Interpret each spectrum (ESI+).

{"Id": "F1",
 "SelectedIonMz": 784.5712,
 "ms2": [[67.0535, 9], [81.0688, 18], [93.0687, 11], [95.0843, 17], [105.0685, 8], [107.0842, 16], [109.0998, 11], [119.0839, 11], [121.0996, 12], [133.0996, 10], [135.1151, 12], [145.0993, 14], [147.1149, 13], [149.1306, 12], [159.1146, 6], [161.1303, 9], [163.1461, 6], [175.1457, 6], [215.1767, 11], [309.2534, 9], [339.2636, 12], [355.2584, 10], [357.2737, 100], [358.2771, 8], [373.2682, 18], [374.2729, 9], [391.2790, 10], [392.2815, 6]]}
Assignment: No confident match or formula. Retention time: 6.8 min.

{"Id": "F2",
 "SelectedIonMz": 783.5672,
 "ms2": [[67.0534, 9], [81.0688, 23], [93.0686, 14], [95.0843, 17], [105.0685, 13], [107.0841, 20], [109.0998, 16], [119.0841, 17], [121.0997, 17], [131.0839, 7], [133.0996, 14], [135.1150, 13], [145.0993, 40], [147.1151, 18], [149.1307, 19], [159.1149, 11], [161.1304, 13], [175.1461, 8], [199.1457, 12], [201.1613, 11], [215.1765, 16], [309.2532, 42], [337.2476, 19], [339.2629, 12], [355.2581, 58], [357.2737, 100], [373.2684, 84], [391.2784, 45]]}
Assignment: Not annotated. Retention time: 6.8 min.

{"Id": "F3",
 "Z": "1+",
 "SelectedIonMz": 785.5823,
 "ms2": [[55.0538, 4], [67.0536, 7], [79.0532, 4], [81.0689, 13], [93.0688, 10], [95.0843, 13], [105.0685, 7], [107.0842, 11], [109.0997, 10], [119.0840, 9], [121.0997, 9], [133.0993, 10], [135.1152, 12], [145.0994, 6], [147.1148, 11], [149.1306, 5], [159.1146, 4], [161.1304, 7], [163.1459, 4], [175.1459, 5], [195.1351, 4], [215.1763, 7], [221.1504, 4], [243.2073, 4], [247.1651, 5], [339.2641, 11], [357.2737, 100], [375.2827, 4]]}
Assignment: Unassigned. Retention time: 7.0 min.

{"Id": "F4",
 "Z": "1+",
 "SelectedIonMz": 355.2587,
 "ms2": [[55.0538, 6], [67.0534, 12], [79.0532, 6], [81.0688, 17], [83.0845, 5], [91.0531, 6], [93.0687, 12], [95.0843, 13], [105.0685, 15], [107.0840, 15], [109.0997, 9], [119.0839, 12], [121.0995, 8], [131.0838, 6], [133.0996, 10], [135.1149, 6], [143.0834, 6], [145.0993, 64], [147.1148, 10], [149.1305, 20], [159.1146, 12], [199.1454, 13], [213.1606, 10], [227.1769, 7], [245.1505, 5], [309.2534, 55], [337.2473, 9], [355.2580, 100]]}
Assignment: The ion is best explained as C22H36NaO2+. Retention time: 6.5 min.

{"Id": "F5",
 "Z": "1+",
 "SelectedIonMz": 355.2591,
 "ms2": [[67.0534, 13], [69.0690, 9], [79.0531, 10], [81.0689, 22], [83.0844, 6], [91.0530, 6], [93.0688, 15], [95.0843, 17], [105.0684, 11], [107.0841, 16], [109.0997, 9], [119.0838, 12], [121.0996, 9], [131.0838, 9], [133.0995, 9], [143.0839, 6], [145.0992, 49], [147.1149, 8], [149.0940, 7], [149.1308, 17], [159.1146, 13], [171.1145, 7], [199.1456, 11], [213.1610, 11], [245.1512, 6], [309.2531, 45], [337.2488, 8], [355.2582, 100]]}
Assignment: The ion is best explained as C22H36NaO2+. Retention time: 6.7 min.

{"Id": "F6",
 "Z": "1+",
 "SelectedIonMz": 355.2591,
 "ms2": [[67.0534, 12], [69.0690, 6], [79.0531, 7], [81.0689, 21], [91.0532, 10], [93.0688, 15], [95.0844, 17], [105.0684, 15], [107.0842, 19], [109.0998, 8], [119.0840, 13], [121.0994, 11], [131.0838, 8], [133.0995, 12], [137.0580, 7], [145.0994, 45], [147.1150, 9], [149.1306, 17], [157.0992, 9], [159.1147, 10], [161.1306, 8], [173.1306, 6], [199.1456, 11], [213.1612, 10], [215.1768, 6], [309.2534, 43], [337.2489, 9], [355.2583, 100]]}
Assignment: Precursor ion composition C22H36NaO2+; no structure assigned. Retention time: 6.6 min.

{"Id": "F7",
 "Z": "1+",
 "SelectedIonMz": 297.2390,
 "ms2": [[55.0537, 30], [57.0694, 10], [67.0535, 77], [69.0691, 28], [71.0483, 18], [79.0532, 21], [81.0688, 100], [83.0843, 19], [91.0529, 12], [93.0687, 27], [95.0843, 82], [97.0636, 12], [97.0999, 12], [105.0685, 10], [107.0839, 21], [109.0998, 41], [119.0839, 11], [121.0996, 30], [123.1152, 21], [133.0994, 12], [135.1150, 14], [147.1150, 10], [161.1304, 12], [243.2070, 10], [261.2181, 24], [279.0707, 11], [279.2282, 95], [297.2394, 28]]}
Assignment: Level 4: C16H34NaO3+. Retention time: 6.9 min.

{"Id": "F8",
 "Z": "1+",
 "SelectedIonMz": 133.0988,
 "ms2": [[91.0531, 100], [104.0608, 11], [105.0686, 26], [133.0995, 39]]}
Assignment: No annotation. Retention time: 8.3 min.

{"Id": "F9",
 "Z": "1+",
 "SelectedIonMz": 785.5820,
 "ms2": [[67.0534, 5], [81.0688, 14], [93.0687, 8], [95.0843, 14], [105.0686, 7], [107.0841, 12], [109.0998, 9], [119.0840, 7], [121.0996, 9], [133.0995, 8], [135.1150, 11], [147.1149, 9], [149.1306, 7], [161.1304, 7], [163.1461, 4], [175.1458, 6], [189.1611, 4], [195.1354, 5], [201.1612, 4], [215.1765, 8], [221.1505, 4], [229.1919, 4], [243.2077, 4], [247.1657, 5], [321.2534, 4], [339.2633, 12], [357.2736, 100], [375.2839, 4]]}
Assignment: Unknown. Retention time: 6.7 min.

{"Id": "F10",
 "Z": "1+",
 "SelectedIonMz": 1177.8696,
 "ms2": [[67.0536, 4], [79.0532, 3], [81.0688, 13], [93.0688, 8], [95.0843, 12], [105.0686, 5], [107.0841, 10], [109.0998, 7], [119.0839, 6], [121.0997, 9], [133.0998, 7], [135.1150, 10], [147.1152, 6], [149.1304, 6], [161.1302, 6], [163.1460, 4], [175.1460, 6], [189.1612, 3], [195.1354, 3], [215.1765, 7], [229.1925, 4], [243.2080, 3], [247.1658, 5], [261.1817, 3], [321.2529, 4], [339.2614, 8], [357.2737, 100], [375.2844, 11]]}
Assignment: Unassigned. Retention time: 6.8 min.

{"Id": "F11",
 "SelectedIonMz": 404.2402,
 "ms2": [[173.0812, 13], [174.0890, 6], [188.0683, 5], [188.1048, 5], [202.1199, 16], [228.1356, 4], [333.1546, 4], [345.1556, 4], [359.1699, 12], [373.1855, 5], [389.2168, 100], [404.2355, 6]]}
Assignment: Not annotated. Retention time: 7.9 min.

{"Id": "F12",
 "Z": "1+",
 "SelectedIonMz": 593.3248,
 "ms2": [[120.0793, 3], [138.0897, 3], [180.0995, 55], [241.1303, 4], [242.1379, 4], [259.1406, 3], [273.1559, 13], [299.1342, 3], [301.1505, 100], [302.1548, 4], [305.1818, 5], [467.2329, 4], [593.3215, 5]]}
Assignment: Unknown. Retention time: 7.2 min.

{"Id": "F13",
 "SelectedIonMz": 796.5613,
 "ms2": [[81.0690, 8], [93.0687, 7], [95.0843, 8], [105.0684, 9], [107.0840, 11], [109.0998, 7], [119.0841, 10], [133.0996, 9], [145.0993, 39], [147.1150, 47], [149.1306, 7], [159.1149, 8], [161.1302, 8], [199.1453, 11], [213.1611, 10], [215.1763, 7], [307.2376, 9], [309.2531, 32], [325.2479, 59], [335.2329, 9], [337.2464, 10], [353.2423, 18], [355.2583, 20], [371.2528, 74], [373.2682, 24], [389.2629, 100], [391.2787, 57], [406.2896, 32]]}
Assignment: No confident match or formula. Retention time: 6.4 min.

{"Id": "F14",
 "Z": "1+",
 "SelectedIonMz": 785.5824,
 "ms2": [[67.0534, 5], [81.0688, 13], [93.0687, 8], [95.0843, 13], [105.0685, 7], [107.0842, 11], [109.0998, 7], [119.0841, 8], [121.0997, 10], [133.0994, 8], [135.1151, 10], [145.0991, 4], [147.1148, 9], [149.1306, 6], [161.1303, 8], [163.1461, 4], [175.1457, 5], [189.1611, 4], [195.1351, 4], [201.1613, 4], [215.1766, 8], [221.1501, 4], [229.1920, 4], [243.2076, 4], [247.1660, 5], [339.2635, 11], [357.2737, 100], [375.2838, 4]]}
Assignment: Unknown. Retention time: 6.9 min.

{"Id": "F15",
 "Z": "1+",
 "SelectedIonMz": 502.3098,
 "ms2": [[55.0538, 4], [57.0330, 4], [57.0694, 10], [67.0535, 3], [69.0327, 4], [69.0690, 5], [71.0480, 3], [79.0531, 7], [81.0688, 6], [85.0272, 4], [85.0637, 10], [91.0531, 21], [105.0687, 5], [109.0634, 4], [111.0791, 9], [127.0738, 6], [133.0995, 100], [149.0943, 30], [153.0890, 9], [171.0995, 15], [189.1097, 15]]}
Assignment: No confident match or formula. Retention time: 8.1 min.

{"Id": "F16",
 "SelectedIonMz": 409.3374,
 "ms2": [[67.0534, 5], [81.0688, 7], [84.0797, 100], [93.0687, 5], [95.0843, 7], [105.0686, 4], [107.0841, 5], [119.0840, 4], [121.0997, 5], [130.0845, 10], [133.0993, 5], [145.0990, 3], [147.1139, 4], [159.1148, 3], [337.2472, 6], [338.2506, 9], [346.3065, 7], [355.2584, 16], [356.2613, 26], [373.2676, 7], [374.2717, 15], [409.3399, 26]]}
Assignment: Unknown. Retention time: 6.8 min.

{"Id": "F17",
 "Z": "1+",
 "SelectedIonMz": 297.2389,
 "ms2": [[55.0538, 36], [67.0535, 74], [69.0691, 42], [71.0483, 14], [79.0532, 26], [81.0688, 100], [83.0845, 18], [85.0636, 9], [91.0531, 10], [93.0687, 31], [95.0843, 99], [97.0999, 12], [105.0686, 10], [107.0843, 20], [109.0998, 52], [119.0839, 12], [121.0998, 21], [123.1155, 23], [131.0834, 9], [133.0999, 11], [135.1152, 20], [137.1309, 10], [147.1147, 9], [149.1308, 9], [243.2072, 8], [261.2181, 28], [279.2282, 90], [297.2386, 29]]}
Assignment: C16H34NaO3+ fits the precursor and fragments; [M+Na]+ of C16H34O3. Structure not assigned. Retention time: 7.4 min.

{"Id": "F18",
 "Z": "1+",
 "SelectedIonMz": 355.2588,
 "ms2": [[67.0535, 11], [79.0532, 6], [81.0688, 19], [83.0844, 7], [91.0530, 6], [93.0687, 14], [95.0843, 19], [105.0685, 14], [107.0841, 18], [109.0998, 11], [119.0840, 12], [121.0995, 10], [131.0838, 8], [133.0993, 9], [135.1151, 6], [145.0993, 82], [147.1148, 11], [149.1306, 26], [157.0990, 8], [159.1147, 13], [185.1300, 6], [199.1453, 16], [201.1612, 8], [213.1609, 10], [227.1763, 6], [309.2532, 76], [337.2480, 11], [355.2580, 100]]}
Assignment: Level 4: C22H36NaO2+. Possibly an in-source product of F13. Retention time: 6.4 min.

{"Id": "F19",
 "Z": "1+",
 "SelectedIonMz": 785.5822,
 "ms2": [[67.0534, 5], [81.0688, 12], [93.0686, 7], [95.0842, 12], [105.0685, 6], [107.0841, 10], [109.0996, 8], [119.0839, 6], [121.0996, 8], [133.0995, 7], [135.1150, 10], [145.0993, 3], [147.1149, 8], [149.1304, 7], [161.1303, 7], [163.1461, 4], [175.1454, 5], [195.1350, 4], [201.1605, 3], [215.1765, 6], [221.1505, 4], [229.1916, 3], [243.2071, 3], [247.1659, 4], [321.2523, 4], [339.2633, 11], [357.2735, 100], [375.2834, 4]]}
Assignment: Unassigned. Retention time: 6.8 min.

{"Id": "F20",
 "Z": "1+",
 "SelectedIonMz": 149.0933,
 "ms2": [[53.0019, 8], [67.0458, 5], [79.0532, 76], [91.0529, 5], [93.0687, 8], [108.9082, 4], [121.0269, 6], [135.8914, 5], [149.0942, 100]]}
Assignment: Not annotated. Retention time: 8.1 min.

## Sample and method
Species: Mus musculus
Acquired on: Q Exactive
Material: feces
Strain: C57BL/6J
Method: Q Exactive
Dataset: Hyperglycemic Gut Antibiotic Resilience
